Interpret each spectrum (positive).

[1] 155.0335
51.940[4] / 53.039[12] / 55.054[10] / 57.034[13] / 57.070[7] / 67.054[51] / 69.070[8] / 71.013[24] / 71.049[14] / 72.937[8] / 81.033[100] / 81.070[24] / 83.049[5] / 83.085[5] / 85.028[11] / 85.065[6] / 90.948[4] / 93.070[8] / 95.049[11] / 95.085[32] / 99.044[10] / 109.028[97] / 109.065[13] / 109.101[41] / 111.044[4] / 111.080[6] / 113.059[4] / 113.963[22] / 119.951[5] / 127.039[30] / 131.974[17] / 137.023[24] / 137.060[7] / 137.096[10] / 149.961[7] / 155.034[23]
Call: Likely formula C7H6O4 ([M+H]+, ion C7H7O4+). (p = 0.83). Observed at 0.1 min.
Assigned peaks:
53.039 = C4H5+
55.054 = C4H7+ (loss of C3O4)
57.034 = C3H5O+ (loss of C4H2O3)
67.054 = C5H7+ (loss of C2O4)
71.013 = C3H3O2+ (loss of C4H4O2)
71.049 = C4H7O+ (loss of C3O3)
81.033 = C5H5O+ (loss of C2H2O3)
83.049 = C5H7O+ (loss of C2O3)
85.028 = C4H5O2+ (loss of C3H2O2)
99.044 = C5H7O2+ (loss of C2O2)
109.028 = C6H5O2+ (loss of CH2O2)
111.044 = C6H7O2+ (loss of CO2)
127.039 = C6H7O3+ (loss of CO)
137.023 = C7H5O3+ (loss of H2O)
155.034 = C7H7O4+ (precursor)

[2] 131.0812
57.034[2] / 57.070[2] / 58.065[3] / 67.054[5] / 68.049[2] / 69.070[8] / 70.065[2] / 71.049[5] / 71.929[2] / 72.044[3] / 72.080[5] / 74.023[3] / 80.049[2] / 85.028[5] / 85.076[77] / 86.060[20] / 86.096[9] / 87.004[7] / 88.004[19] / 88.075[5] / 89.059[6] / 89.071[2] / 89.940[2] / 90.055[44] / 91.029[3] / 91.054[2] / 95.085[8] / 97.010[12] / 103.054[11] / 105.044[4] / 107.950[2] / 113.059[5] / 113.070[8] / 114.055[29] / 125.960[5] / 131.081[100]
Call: Ion formula C5H11N2O2+; adduct and structure open. (p = 1.00). Observed at 0.1 min.
Assigned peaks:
71.049 = C4H7O+ (loss of CH4N2O)
72.080 = C4H10N+ (loss of CHNO2)
85.028 = C4H5O2+ (loss of CH6N2)
85.076 = C4H9N2+ (loss of CH2O2)
86.060 = C4H8NO+ (loss of CH3NO)
88.075 = C4H10NO+ (loss of HNCO)
89.059 = C4H9O2+ (loss of CH2N2)
90.055 = C3H8NO2+ (loss of C2H3N)
113.070 = C5H9N2O+ (loss of H2O)
114.055 = C5H8NO2+ (loss of NH3)
131.081 = C5H11N2O2+ (precursor)

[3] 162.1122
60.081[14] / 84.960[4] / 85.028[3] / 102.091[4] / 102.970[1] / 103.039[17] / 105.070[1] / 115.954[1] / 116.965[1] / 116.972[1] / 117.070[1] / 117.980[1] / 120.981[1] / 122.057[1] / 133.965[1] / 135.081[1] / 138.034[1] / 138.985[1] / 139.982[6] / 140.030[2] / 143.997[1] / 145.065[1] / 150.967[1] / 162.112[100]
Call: Ion formula C7H16NO3+; adduct and structure open. (p = 1.00). Observed at 0.3 min.
Assigned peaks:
60.081 = C3H10N+
85.028 = C4H5O2+ (loss of C3H11NO)
102.091 = C5H12NO+ (loss of C2H4O2)
103.039 = C4H7O3+ (loss of C3H9N)
162.112 = C7H16NO3+ (precursor)

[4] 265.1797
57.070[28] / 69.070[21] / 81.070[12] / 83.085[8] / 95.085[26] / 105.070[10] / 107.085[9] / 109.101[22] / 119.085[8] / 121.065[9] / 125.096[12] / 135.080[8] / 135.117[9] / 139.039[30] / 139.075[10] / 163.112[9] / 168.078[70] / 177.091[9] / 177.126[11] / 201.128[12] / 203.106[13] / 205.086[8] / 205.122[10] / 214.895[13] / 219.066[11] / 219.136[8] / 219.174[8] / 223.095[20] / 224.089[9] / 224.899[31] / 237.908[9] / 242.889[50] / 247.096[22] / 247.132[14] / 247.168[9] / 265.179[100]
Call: Ion formula C16H25O3+; adduct and structure open. (p = 0.99). Observed at 0.8 min.
Assigned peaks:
57.070 = C4H9+
69.070 = C5H9+
81.070 = C6H9+
83.085 = C6H11+
95.085 = C7H11+
105.070 = C8H9+
107.085 = C8H11+
109.101 = C8H13+
119.085 = C9H11+
121.065 = C8H9O+
125.096 = C8H13O+
135.080 = C9H11O+
135.117 = C10H15+
139.039 = C7H7O3+
139.075 = C8H11O2+
163.112 = C11H15O+
168.078 = C9H12O3+•
177.091 = C11H13O2+ (loss of C5H12O)
177.126 = C12H17O+ (loss of C4H8O2)
201.128 = C14H17O+ (loss of C2H8O2)
203.106 = C13H15O2+ (loss of C3H10O)
205.122 = C13H17O2+ (loss of C3H8O)
219.174 = C15H23O+ (loss of CH2O2)
247.168 = C16H23O2+ (loss of H2O)
265.179 = C16H25O3+ (precursor)

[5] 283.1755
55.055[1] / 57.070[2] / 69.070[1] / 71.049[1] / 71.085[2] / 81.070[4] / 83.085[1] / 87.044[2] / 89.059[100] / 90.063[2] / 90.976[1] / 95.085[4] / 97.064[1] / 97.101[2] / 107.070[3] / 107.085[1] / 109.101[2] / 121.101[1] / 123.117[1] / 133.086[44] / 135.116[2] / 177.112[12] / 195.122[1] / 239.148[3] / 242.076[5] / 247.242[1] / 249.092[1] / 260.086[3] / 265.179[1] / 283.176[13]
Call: C12H26O7, seen as [M+H]+. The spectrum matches Hexaethylene glycol, OCCOCCOCCOCCOCCOCCO (MSI level 2). Belongs to Organooxygen compounds. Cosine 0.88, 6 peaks. Observed at 1.5 min.
Assigned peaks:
87.044 = C4H7O2+
89.059 = C4H9O2+ (piece *CCOCCO)
133.086 = C6H13O3+ (piece *CCOCCOCCO)
177.112 = C8H17O4+ (piece *CCOCCOCCOCCO)
195.122 = C8H19O5+ (piece *OCCOCCOCCOCCO)
239.148 = C10H23O6+ (loss of C2H4O)
283.176 = C12H27O7+ (precursor)

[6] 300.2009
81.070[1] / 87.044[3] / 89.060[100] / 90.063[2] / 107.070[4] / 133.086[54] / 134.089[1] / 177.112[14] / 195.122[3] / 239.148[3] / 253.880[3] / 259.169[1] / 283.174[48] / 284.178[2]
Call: C12H26O7, seen as [M+NH4]+; assigned to Hexaethylene glycol, OCCOCCOCCOCCOCCOCCO. Likely class: Organooxygen compounds. (p = 0.94). Observed at 1.5 min.
Chance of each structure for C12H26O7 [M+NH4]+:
94% Hexaethylene glycol, OCCOCCOCCOCCOCCOCCO
6% none of these
Assigned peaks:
89.060 = C4H9O2+ (piece *CCOCCO)
133.086 = C6H13O3+ (piece *CCOCCOCCO)
283.174 = C12H27O7+ (loss of NH3)

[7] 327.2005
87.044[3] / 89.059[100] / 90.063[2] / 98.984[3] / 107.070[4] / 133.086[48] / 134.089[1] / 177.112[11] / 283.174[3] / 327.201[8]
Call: C14H30O8, seen as [M+H]+; assigned to heptaethylene glycol, OCCOCCOCCOCCOCCOCCOCCO. Likely class: Organooxygen compounds. (p = 0.99). Observed at 2.4 min.
Chance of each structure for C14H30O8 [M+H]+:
99% heptaethylene glycol, OCCOCCOCCOCCOCCOCCOCCO
1% none of these
Assigned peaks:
89.059 = C4H9O2+ (piece *CCOCCO)
133.086 = C6H13O3+ (piece *CCOCCOCCO)
177.112 = C8H17O4+ (piece *CCOCCOCCOCCO)
327.201 = C14H31O8+ (precursor)

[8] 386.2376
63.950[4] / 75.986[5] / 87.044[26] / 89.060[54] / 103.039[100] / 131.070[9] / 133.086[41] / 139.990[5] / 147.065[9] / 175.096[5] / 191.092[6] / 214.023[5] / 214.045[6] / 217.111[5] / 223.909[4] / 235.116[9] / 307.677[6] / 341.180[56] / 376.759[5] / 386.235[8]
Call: Likely formula C16H32O9 ([M+NH4]+, ion C16H36NO9+). (p = 0.94). Observed at 2.4 min.
Chance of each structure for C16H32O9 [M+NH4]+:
14% CCOC(=O)COCCOCCOCCOCCOCCOCCO
86% none of these
Assigned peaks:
87.044 = C4H7O2+
89.060 = C4H9O2+
103.039 = C4H7O3+
131.070 = C6H11O3+
133.086 = C6H13O3+
147.065 = C6H11O4+
175.096 = C8H15O4+
191.092 = C8H15O5+
341.180 = C14H29O9+ (loss of C2H7N)
386.235 = C16H36NO9+ (precursor)

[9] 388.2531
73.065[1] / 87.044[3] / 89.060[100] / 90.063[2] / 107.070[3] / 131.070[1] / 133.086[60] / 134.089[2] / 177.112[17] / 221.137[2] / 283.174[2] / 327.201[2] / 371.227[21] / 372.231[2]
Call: C16H34O9, seen as [M+NH4]+; assigned to Octaethylene glycol, OCCOCCOCCOCCOCCOCCOCCOCCO. Likely class: Organooxygen compounds. (p = 0.91). Observed at 2.7 min.
Chance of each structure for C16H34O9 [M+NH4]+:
91% Octaethylene glycol, OCCOCCOCCOCCOCCOCCOCCOCCO
9% none of these
Assigned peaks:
89.060 = C4H9O2+ (piece *CCOCCO)
133.086 = C6H13O3+ (piece *CCOCCOCCO)
177.112 = C8H17O4+ (piece *CCOCCOCCOCCO)
371.227 = C16H35O9+ (loss of NH3)

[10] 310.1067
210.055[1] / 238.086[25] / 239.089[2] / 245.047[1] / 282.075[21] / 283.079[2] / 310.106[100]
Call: Best ion formula, uncertain: C18H16NO4+. (p = 0.58). Observed at 2.8 min.
Assigned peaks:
238.086 = C15H12NO2+ (loss of C3H4O2)
282.075 = C16H12NO4+ (loss of C2H4)
310.106 = C18H16NO4+ (precursor)

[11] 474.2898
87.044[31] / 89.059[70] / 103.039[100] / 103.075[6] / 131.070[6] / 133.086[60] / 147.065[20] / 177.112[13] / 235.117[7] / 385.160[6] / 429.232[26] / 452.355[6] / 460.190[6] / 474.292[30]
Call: Likely formula C20H40O11 ([M+NH4]+, ion C20H44NO11+). (p = 0.96). Observed at 2.9 min.
Chance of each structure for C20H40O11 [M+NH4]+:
19% CCOC(=O)COCCOCCOCCOCCOCCOCCOCCOCCO (in silico)
81% none of these
Assigned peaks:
87.044 = C4H7O2+
89.059 = C4H9O2+
103.039 = C4H7O3+
103.075 = C5H11O2+
131.070 = C6H11O3+
133.086 = C6H13O3+
147.065 = C6H11O4+
177.112 = C8H17O4+
235.117 = C10H19O6+
429.232 = C18H37O11+ (loss of C2H7N)
474.292 = C20H44NO11+ (precursor)

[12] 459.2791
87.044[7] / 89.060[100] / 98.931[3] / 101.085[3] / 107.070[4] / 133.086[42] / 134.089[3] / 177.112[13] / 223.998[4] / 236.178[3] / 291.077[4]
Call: C20H42O11, seen as [M+H]+; assigned to decaethylene glycol, OCCOCCOCCOCCOCCOCCOCCOCCOCCOCCO. Likely class: Organooxygen compounds. (p = 0.90). Observed at 3.0 min.
Chance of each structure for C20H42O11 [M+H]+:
90% decaethylene glycol, OCCOCCOCCOCCOCCOCCOCCOCCOCCOCCO
10% none of these
Assigned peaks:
87.044 = C4H7O2+
89.060 = C4H9O2+ (piece *CCOCCO)
133.086 = C6H13O3+ (piece *CCOCCOCCO)
177.112 = C8H17O4+ (piece *CCOCCOCCOCCO)

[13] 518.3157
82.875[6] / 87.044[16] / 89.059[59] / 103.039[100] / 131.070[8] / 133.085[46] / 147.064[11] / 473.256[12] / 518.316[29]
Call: Likely formula C22H44O12 ([M+NH4]+, ion C22H48NO12+). Likely class: Carboxylic acids and derivatives. (p = 0.92). Observed at 3.1 min.
Chance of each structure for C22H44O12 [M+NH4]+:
20% CCOC(=O)COCCOCCOCCOCCOCCOCCOCCOCCOCCO (in silico)
3% COC(=O)CCOCCOCCOCCOCCOCCOCCOCCOCCOCCO
77% none of these
Assigned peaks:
87.044 = C4H7O2+
89.059 = C4H9O2+
103.039 = C4H7O3+
131.070 = C6H11O3+
133.085 = C6H13O3+
147.064 = C6H11O4+
518.316 = C22H48NO12+ (precursor)

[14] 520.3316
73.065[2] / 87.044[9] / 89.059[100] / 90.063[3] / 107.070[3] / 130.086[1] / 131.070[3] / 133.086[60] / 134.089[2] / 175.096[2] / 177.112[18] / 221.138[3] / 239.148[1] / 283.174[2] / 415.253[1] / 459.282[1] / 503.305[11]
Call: undecaethylene glycol, C22H46O12, [M+NH4]+, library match (level 2). SMILES OCCOCCOCCOCCOCCOCCOCCOCCOCCOCCOCCO. (Organooxygen compounds). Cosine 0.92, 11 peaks. Observed at 3.1 min.
Assigned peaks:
73.065 = C4H9O+
87.044 = C4H7O2+
89.059 = C4H9O2+ (piece *CCOCCO)
131.070 = C6H11O3+
133.086 = C6H13O3+ (piece *CCOCCOCCO)
175.096 = C8H15O4+
177.112 = C8H17O4+ (piece *CCOCCOCCOCCO)
221.138 = C10H21O5+ (piece *CCOCCOCCOCCOCCO)
503.305 = C22H47O12+ (loss of NH3)

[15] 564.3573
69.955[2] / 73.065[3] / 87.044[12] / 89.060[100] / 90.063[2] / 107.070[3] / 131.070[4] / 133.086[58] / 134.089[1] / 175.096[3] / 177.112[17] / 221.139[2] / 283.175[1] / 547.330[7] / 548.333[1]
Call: dodecaethylene glycol, C24H50O13, [M+NH4]+, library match (level 2). SMILES C(COCCOCCOCCOCCOCCOCCO)OCCOCCOCCOCCOCCO. (Organic oxygen compounds > Organooxygen compounds). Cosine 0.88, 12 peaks. Observed at 3.2 min.
Assigned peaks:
73.065 = C4H9O+
87.044 = C4H7O2+
89.060 = C4H9O2+ (piece *CCOCCO)
131.070 = C6H11O3+
133.086 = C6H13O3+ (piece *CCOCCOCCO)
175.096 = C8H15O4+
177.112 = C8H17O4+ (piece *CCOCCOCCOCCO)
221.139 = C10H21O5+ (piece *CCOCCOCCOCCOCCO)
547.330 = C24H51O13+ (loss of NH3)

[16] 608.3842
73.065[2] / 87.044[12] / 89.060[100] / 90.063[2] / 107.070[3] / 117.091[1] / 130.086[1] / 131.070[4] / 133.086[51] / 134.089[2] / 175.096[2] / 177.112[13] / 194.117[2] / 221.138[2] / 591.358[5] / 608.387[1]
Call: Level 3: C26H54O14 | [M+NH4]+ | HO-PEG13-OH or isomer | C(COCCOCCOCCOCCOCCOCCOCCOCCOCCOCCO)OCCOCCO. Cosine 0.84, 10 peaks. Observed at 3.3 min.
Assigned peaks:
73.065 = C4H9O+
87.044 = C4H7O2+
89.060 = C4H9O2+
117.091 = C6H13O2+
133.086 = C6H13O3+
177.112 = C8H17O4+
221.138 = C10H21O5+
608.387 = C26H58NO14+ (precursor)

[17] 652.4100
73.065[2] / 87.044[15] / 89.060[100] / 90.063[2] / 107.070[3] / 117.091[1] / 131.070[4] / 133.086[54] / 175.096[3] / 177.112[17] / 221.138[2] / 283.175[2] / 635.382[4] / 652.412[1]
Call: [M+NH4]+ of C28H58O15. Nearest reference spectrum HO-PEG14-OH, OCCOCCOCCOCCOCCOCCOCCOCCOCCOCCOCCOCCOCCOCCO; the fit is partial, so an isomer is as likely. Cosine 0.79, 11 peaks. Observed at 3.4 min.
Assigned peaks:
73.065 = C4H9O+
87.044 = C4H7O2+
89.060 = C4H9O2+
117.091 = C6H13O2+
131.070 = C6H11O3+
133.086 = C6H13O3+
175.096 = C8H15O4+
177.112 = C8H17O4+
221.138 = C10H21O5+
652.412 = C28H62NO15+ (precursor)

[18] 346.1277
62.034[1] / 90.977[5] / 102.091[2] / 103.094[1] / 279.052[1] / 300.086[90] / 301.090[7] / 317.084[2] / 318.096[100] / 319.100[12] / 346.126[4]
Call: Ion formula C18H20NO6+; adduct and structure open. (p = 0.97). Observed at 3.9 min.
Assigned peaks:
300.086 = C16H14NO5+ (loss of C2H6O)
318.096 = C16H16NO6+ (loss of C2H4)
346.126 = C18H20NO6+ (precursor)

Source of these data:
MS platform: Q Exactive
This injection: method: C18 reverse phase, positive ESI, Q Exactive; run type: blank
Study: Chemical and Genetic Fungal Diversity
Accession: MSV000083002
